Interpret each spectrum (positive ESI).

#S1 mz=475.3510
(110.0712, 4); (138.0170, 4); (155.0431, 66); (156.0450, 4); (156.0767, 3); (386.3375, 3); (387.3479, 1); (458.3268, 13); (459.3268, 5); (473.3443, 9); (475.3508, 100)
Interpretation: Ion C26H48N2NaO4+, likely [M+Na]+ of C26H48N2O4; structure open. Class: Carboxylic acids and derivatives. Elutes at 535 s.
Peaks: 138.0170 C4H5NNaO3+; 155.0431 C4H8N2NaO3+; 458.3268 C26H45NNaO4+ (NH3 lost)

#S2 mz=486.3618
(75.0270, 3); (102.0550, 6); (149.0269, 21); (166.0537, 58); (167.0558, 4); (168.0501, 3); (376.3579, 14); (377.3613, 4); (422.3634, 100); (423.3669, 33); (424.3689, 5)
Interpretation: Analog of FA 22:1 amide of methionine; mass difference +15.9949, +O. 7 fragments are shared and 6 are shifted. So [M+H]+ of C27H51NO4S. The link is tentative. Elutes at 540 s.
Peaks: 102.0550 C4H8NO2+; 149.0269 C5H9O3S+; 166.0537 C5H12NO3S+; 376.3579 C25H46NO+; 422.3634 C26H48NO3+ (CH4OS lost)

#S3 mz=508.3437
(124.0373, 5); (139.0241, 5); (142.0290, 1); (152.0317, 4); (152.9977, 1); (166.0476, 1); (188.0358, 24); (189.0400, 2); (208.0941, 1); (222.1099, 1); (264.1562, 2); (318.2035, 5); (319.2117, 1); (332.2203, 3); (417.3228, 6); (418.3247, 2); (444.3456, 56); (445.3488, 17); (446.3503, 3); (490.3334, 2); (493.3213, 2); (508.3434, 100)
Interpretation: Ion C27H51NNaO4S+, likely [M+Na]+ of C27H51NO4S; structure open. Class: Carboxylic acids and derivatives. Another ion of the same compound would help confirm this. Elutes at 540 s.
Peaks: 124.0373 C4H7NNaO2+; 152.0317 C5H7NNaO3+; 188.0358 C5H11NNaO3S+; 318.2035 C17H29NNaO3+; 332.2203 C18H31NNaO3+; 444.3456 C26H47NNaO3+ (CH4OS lost); 490.3334 C27H49NNaO3S+ (H2O lost); 508.3434 C27H51NNaO4S+ precursor

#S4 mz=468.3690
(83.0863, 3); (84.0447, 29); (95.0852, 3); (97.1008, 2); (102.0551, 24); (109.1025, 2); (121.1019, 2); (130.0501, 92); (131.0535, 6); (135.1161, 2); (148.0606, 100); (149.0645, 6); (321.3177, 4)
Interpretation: Ion C27H50NO5+, likely [M+H]+ of C27H49NO5; structure open. Class: Carboxylic acids and derivatives. Elutes at 540 s.
Peaks: 84.0447 C4H6NO+; 102.0551 C4H8NO2+; 130.0501 C5H8NO3+; 148.0606 C5H10NO4+

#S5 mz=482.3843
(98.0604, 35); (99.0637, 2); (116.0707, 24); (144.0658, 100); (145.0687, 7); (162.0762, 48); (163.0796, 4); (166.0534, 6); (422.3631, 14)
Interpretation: The ion is C28H52NO5+. Class: Fatty Acyls. Elutes at 543 s.
Peaks: 98.0604 C5H8NO+; 116.0707 C5H10NO2+; 144.0658 C6H10NO3+; 162.0762 C6H12NO4+; 422.3631 C26H48NO3+ (C2H4O2 lost)

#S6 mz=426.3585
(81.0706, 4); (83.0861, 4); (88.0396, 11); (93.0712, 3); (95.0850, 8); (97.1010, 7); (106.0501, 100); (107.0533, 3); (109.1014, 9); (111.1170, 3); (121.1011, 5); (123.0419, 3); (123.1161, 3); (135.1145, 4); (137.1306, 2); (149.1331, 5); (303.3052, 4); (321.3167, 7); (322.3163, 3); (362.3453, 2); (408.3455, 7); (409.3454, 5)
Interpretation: The ion is C25H48NO4+. Class: Carboxylic acids and derivatives. Elutes at 545 s.
Peaks: 81.0706 C6H9+; 83.0861 C6H11+; 88.0396 C3H6NO2+; 95.0850 C7H11+; 97.1010 C7H13+; 106.0501 C3H8NO3+; 109.1014 C8H13+; 121.1011 C9H13+; 149.1331 C11H17+; 321.3167 C22H41O+

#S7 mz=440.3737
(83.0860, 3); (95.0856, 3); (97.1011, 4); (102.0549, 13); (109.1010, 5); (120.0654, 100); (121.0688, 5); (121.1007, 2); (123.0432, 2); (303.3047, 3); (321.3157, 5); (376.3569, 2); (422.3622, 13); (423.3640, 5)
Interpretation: The ion is C26H50NO4+. Class: Carboxylic acids and derivatives. Elutes at 547 s.
Peaks: 102.0549 C4H8NO2+; 109.1010 C8H13+; 120.0654 C4H10NO3+; 321.3157 C22H41O+; 422.3622 C26H48NO3+ (H2O lost)

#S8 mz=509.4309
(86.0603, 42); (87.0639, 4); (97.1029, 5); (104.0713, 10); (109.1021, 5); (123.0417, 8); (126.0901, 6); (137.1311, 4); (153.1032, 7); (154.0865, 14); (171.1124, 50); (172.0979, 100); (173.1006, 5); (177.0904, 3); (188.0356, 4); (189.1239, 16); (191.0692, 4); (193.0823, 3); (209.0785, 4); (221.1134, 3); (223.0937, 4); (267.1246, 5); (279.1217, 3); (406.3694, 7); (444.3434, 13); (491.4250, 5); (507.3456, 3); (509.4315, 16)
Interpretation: The ion is C30H57N2O4+. Elutes at 547 s.
Peaks: 86.0603 C4H8NO+; 104.0713 C4H10NO2+; 109.1021 C8H13+; 153.1032 C8H13N2O+; 154.0865 C8H12NO2+; 171.1124 C8H15N2O2+; 172.0979 C8H14NO3+; 189.1239 C8H17N2O3+; 406.3694 C26H48NO2+; 509.4315 C30H57N2O4+ precursor

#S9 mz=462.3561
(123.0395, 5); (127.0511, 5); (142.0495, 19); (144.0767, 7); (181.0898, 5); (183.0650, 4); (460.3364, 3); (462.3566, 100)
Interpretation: Ion C26H49NNaO4+, likely [M+Na]+ of C26H49NO4; structure open. Class: Carboxylic acids and derivatives. Another ion of the same compound would help confirm this. Elutes at 550 s.
Peaks: 142.0495 C6H8NO3+; 183.0650 C9H11O4+; 462.3566 C26H49NNaO4+ precursor

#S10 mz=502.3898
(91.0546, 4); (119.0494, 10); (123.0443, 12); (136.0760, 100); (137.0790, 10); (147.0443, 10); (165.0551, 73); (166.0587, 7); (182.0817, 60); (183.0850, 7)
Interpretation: The ion is C31H52NO4+. Class: Carboxylic acids and derivatives. Elutes at 555 s.
Peaks: 119.0494 C8H7O+; 136.0760 C8H10NO+; 147.0443 C9H7O2+; 165.0551 C9H9O3+; 182.0817 C9H12NO3+

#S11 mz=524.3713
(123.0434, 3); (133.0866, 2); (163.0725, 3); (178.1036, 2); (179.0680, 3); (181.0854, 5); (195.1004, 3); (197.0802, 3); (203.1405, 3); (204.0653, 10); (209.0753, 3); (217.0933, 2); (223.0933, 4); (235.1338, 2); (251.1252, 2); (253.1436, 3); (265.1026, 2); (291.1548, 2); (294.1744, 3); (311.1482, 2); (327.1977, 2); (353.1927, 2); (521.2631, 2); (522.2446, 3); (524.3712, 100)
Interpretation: Ion C31H51NNaO4+, likely [M+Na]+ of C31H51NO4; structure open. Another ion of the same compound would help confirm this. Elutes at 556 s.
Peaks: 163.0725 C8H12NaO2+; 179.0680 C8H12NaO3+; 181.0854 C10H13O3+; 195.1004 C9H16NaO3+; 197.0802 C10H13O4+; 203.1405 C12H20NaO+; 204.0653 C11H10NO3+; 235.1338 C14H19O3+; 251.1252 C12H20NaO4+; 253.1436 C14H21O4+; 524.3712 C31H51NNaO4+ precursor

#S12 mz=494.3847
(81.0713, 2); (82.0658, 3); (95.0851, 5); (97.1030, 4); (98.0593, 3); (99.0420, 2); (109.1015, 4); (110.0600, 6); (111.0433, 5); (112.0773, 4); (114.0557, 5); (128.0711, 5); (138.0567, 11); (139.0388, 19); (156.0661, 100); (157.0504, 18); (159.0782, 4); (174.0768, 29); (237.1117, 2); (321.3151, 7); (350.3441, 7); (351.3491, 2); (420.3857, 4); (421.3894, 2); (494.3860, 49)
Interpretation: Best formula C29H51NO5 as [M+H]+; not identified further. Elutes at 568 s.
Peaks: 95.0851 C7H11+; 109.1015 C8H13+; 110.0600 C6H8NO+; 111.0433 C6H7O2+; 114.0557 C5H8NO2+; 128.0711 C6H10NO2+; 139.0388 C7H7O3+; 156.0661 C7H10NO3+; 157.0504 C7H9O4+; 174.0768 C7H12NO4+; 321.3151 C22H41O+; 494.3860 C29H52NO5+ precursor

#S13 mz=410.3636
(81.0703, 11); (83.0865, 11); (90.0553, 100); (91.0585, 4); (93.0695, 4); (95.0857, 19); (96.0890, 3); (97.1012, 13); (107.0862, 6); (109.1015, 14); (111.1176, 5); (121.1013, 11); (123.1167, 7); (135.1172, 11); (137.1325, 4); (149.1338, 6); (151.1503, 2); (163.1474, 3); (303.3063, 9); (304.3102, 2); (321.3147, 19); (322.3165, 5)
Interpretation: The ion is C25H48NO3+. Class: Carboxylic acids and derivatives. Elutes at 569 s.
Peaks: 81.0703 C6H9+; 83.0865 C6H11+; 90.0553 C3H8NO2+; 93.0695 C7H9+; 95.0857 C7H11+; 97.1012 C7H13+; 107.0862 C8H11+; 109.1015 C8H13+; 111.1176 C8H15+; 121.1013 C9H13+; 123.1167 C9H15+; 135.1172 C10H15+; 137.1325 C10H17+; 303.3063 C22H39+; 321.3147 C22H41O+ (C3H7NO2 lost)

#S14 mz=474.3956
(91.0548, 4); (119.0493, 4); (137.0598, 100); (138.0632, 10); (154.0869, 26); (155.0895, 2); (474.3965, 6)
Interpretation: The ion is C30H52NO3+. Class: Phenols. Elutes at 573 s.
Peaks: 119.0493 C8H7O+; 137.0598 C8H9O2+; 154.0869 C8H12NO2+; 474.3965 C30H52NO3+ precursor

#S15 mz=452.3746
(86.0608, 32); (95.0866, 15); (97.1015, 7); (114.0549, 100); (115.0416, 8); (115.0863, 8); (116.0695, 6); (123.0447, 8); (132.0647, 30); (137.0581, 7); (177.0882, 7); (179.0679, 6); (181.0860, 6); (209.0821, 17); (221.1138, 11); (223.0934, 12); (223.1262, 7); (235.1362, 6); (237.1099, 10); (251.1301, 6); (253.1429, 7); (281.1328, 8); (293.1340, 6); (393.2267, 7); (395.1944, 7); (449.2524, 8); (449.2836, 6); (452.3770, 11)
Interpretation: The ion is C27H50NO4+. Elutes at 574 s.
Peaks: 86.0608 C4H8NO+; 95.0866 C7H11+; 97.1015 C7H13+; 114.0549 C5H8NO2+; 181.0860 C10H13O3+; 209.0821 C11H13O4+; 253.1429 C14H21O4+; 452.3770 C27H50NO4+ precursor

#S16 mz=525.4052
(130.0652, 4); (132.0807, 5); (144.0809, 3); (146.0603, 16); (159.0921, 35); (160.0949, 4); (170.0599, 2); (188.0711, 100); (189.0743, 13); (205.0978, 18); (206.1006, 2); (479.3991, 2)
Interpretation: The ion is C33H53N2O3+. Class: Carboxylic acids and derivatives. Elutes at 577 s.
Peaks: 132.0807 C9H10N+; 146.0603 C9H8NO+; 159.0921 C10H11N2+; 188.0711 C11H10NO2+; 205.0978 C11H13N2O2+

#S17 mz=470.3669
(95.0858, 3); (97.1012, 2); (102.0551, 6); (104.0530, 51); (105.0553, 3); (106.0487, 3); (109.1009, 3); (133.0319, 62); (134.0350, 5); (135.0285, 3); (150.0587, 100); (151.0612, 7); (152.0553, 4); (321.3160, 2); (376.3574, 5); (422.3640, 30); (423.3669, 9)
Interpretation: FA 22:1 amide of methionine, C27H51NO3S, [M+H]+ (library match). Elutes at 582 s.
Peaks: 95.0858 C7H11+; 97.1012 C7H13+; 102.0551 C4H8NO2+; 104.0530 C4H10NS+; 109.1009 C8H13+; 133.0319 C5H9O2S+; 150.0587 C5H12NO2S+; 321.3160 C22H41O+; 376.3574 C25H46NO+ (C2H6O2S lost); 422.3640 C26H48NO3+ (CH4S lost)

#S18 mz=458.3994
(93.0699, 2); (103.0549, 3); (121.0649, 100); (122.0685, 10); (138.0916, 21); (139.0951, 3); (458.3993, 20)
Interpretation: The ion is C30H52NO2+. Class: Phenols. Elutes at 587 s.
Peaks: 121.0649 C8H9O+; 138.0916 C8H12NO+; 458.3993 C30H52NO2+ precursor

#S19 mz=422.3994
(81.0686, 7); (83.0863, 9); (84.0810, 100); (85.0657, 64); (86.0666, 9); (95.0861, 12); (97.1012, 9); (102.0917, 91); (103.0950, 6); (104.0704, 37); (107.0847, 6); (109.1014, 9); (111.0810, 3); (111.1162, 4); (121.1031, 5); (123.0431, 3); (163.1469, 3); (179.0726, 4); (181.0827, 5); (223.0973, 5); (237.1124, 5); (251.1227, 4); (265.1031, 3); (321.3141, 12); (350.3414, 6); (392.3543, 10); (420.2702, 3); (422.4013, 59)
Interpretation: The ion is C27H52NO2+. Elutes at 597 s.
Peaks: 83.0863 C6H11+; 84.0810 C5H10N+; 85.0657 C5H9O+; 95.0861 C7H11+; 97.1012 C7H13+; 102.0917 C5H12NO+; 104.0704 C4H10NO2+; 109.1014 C8H13+; 350.3414 C23H44NO+ (C4H8O lost); 392.3543 C25H46NO2+ (C2H6 lost); 422.4013 C27H52NO2+ precursor

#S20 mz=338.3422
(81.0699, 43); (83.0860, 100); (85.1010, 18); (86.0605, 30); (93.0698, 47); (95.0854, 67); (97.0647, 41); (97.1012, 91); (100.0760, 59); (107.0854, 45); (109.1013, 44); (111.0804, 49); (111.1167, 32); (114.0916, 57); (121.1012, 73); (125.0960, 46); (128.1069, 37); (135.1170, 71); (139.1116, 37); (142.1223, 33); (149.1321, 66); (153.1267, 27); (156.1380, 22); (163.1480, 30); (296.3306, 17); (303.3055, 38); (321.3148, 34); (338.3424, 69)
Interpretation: The ion is C22H44NO+. Class: Fatty Acyls. Elutes at 598 s.
Peaks: 81.0699 C6H9+; 83.0860 C6H11+; 85.1010 C6H13+; 86.0605 C4H8NO+; 93.0698 C7H9+; 95.0854 C7H11+; 97.0647 C6H9O+; 97.1012 C7H13+; 100.0760 C5H10NO+; 107.0854 C8H11+; 109.1013 C8H13+; 111.0804 C7H11O+; 111.1167 C8H15+; 114.0916 C6H12NO+; 121.1012 C9H13+; 125.0960 C8H13O+; 128.1069 C7H14NO+; 135.1170 C10H15+; 139.1116 C9H15O+; 142.1223 C8H16NO+; 149.1321 C11H17+; 153.1267 C10H17O+; 156.1380 C9H18NO+; 163.1480 C12H19+; 296.3306 C20H42N+ (C2H2O lost); 303.3055 C22H39+ (H2O + NH3 lost); 321.3148 C22H41O+ (NH3 lost); 338.3424 C22H44NO+ precursor

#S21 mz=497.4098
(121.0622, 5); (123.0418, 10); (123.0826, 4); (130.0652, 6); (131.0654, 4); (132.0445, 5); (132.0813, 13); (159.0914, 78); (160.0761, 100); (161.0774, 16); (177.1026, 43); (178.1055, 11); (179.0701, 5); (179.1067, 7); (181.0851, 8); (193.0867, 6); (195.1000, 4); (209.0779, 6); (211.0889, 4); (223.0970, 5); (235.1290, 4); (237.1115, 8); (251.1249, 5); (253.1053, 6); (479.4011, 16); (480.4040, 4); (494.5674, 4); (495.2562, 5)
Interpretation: Ion C32H53N2O2+, likely [M+H]+ of C32H52N2O2; structure open. Class: Indoles and derivatives. Elutes at 610 s.
Peaks: 130.0652 C9H8N+; 132.0445 C8H6NO+; 132.0813 C9H10N+; 159.0914 C10H11N2+; 160.0761 C10H10NO+; 177.1026 C10H13N2O+; 479.4011 C32H51N2O+ (H2O lost)

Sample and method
MS platform: maXis
This injection: run type: standard; material: synthetic N-acyl amide mixture from C22:1 fatty acid; method: LC-MS/MS positive mode, maXis Q-ToF
Dataset: Synthetic mixtures of acyl amides
